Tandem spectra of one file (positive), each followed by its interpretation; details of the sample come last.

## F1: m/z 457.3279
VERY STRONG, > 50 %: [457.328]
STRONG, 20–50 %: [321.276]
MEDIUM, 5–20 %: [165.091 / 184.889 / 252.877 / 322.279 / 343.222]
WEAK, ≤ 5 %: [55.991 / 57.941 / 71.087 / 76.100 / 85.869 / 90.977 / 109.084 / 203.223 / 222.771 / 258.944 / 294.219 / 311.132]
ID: Unassigned. RT 6.1 min.

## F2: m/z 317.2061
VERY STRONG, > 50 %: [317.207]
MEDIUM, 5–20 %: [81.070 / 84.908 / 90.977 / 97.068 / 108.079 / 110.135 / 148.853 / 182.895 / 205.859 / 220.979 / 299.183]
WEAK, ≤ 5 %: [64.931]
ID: Not annotated. RT 6.3 min.

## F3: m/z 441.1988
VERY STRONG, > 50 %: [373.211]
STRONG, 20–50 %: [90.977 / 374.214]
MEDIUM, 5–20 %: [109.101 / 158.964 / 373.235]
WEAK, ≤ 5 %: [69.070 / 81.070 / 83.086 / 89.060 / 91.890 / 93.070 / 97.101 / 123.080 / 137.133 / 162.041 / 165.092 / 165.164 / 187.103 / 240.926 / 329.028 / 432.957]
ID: No confident match or formula. RT 6.5 min.

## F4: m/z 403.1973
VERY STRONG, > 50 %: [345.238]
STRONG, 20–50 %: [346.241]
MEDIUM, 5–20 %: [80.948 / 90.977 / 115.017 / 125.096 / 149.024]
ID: No annotation. RT 6.0 min.

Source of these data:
Sample origin: Mus musculus
MS platform: Q Exactive
Material: feces
Title: Mono-Colonized GF Reporter Mice
Tags: Germ-free, Mouse
Accession: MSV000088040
